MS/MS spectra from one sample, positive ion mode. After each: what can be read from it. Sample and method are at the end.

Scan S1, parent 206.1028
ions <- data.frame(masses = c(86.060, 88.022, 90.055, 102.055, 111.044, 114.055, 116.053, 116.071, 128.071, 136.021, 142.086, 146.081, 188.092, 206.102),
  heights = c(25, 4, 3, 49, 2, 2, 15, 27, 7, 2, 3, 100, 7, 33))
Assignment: [M+H]+ of C8H15NO5; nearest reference CC(CO)NC(CCC(=O)O)C(=O)O, or a close isomer. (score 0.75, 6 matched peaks). Retention time: 1.5 min.
Annotated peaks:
86.060: C4H8NO+
102.055: C4H8NO2+
128.071: C6H10NO2+ (C2H6O3 lost)
142.086: C7H12NO2+ (CH2O2 + H2O lost)
146.081: C6H12NO3+ (C2H4O2 lost)
188.092: C8H14NO4+ (H2O lost)
206.102: C8H16NO5+ (precursor)

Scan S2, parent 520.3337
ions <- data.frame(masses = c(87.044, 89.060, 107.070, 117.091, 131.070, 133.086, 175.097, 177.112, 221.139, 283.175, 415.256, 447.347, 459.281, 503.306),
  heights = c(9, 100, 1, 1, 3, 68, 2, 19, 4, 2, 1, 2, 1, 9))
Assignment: [M+NH4]+, C22H46O12, OCCOCCOCCOCCOCCOCCOCCOCCOCCOCCOCCO, undecaethylene glycol [level 2]. Belongs to Organic oxygen compounds / Organooxygen compounds. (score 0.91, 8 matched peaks). Retention time: 4.2 min.
Annotated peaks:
87.044: C4H7O2+
89.060: C4H9O2+ (piece *CCOCCO)
131.070: C6H11O3+
133.086: C6H13O3+ (piece *CCOCCOCCO)
175.097: C8H15O4+
177.112: C8H17O4+ (piece *CCOCCOCCOCCO)
221.139: C10H21O5+ (piece *CCOCCOCCOCCOCCO)
503.306: C22H47O12+ (NH3 lost)

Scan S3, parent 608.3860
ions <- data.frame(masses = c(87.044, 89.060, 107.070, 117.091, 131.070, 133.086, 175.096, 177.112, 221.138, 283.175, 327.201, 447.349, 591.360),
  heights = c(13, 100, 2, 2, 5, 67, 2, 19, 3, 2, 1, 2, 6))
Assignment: Level 3: C26H54O14 | [M+NH4]+ | HO-PEG13-OH or isomer | C(COCCOCCOCCOCCOCCOCCO)OCCOCCOCCOCCOCCOCCO. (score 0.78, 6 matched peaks). Retention time: 4.6 min.
Annotated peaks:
87.044: C4H7O2+
89.060: C4H9O2+
117.091: C6H13O2+
133.086: C6H13O3+
177.112: C8H17O4+
221.138: C10H21O5+

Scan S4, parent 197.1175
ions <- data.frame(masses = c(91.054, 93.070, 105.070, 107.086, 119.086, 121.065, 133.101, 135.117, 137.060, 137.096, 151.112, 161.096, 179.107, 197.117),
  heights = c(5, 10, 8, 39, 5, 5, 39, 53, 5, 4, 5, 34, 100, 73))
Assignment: Loliolide, C11H16O3, [M+H]+, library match (level 2). SMILES CC1(C)CC(O)CC2(C)OC(=O)C=C12. Compound class: Organoheterocyclic compounds > Benzofurans. Retention time: 4.5 min.
Annotated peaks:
91.054: C7H7+
93.070: C7H9+
105.070: C8H9+ (C3H8O3 lost)
107.086: C8H11+ (C3H6O3 lost)
119.086: C9H11+ (C2H6O3 lost)
121.065: C8H9O+ (C3H8O2 lost)
133.101: C10H13+ (CH2O2 + H2O lost)
135.117: C10H15+ (CH2O3 lost)
137.060: C8H9O2+ (C3H8O lost)
137.096: C9H13O+ (C2H4O2 lost)
151.112: C10H15O+ (CH2O2 lost)
161.096: C11H13O+ (2 H2O lost)
179.107: C11H15O2+ (H2O lost)
197.117: C11H17O3+ (precursor)

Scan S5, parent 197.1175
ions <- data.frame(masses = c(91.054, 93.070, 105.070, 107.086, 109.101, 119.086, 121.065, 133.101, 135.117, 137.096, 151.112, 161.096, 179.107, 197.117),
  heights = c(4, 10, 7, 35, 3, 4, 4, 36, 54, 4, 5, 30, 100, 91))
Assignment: Putatively Loliolide (C11H16O3, [M+H]+): CC1(C)CC(O)CC2(C)OC(=O)C=C12 No standard was run, so an isomer is possible. Belongs to Organoheterocyclic compounds > Benzofurans. Retention time: 4.9 min.
Annotated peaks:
91.054: C7H7+
93.070: C7H9+
105.070: C8H9+ (C3H8O3 lost)
107.086: C8H11+ (C3H6O3 lost)
109.101: C8H13+ (C3H4O3 lost)
119.086: C9H11+ (C2H6O3 lost)
121.065: C8H9O+ (C3H8O2 lost)
133.101: C10H13+ (CH2O2 + H2O lost)
135.117: C10H15+ (CH2O3 lost)
137.096: C9H13O+ (C2H4O2 lost)
151.112: C10H15O+ (CH2O2 lost)
161.096: C11H13O+ (2 H2O lost)
179.107: C11H15O2+ (H2O lost)
197.117: C11H17O3+ (precursor)

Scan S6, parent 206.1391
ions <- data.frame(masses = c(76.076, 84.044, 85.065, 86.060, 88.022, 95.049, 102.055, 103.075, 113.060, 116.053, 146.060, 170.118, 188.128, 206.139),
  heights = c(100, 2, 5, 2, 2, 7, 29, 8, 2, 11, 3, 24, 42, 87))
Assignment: [M+H]+, C9H19NO4, CC(C)(CO)C(O)C(=O)NCCCO, Dexpanthenol [level 2] Regioisomers cannot be ruled out by MS2. Class: Fatty Acyls. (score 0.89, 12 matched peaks). Retention time: 1.8 min.
Annotated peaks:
76.076: C3H10NO+
84.044: C4H6NO+
85.065: C5H9O+
86.060: C4H8NO+
95.049: C6H7O+
102.055: C4H8NO2+ (piece *C(=O)NCCCO)
103.075: C5H11O2+ (piece *C(O)C(C)(C)CO)
113.060: C6H9O2+ (C3H11NO2 lost)
170.118: C9H16NO2+ (2 H2O lost)
188.128: C9H18NO3+ (H2O lost)
206.139: C9H20NO4+ (precursor)

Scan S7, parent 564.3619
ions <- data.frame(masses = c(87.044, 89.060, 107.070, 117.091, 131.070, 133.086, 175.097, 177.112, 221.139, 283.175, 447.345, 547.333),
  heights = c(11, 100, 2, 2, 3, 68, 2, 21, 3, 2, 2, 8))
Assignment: Neutral formula C24H50O13 ([M+NH4]+); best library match dodecaethylene glycol, SMILES C(COCCOCCOCCOCCOCCOCCO)OCCOCCOCCOCCOCCO. No standard was run, so an isomer is possible. (Organic oxygen compounds > Organooxygen compounds). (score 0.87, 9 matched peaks). Retention time: 4.4 min.
Annotated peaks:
87.044: C4H7O2+
89.060: C4H9O2+ (piece *CCOCCO)
117.091: C6H13O2+
131.070: C6H11O3+
133.086: C6H13O3+ (piece *CCOCCOCCO)
175.097: C8H15O4+
177.112: C8H17O4+ (piece *CCOCCOCCOCCO)
221.139: C10H21O5+ (piece *CCOCCOCCOCCOCCO)
547.333: C24H51O13+ (NH3 lost)

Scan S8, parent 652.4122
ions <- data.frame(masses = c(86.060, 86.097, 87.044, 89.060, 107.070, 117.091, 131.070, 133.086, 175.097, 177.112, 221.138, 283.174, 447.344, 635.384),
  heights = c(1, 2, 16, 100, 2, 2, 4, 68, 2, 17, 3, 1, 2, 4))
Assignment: Level 3: C28H58O15 | [M+NH4]+ | HO-PEG14-OH or isomer | OCCOCCOCCOCCOCCOCCOCCOCCOCCOCCOCCOCCOCCOCCO. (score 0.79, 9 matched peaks). Retention time: 4.7 min.
Annotated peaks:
87.044: C4H7O2+
89.060: C4H9O2+
117.091: C6H13O2+
131.070: C6H11O3+
133.086: C6H13O3+
175.097: C8H15O4+
177.112: C8H17O4+
221.138: C10H21O5+

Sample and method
Source given for the study: environmental samples
Mass spectrometer: Q Exactive
This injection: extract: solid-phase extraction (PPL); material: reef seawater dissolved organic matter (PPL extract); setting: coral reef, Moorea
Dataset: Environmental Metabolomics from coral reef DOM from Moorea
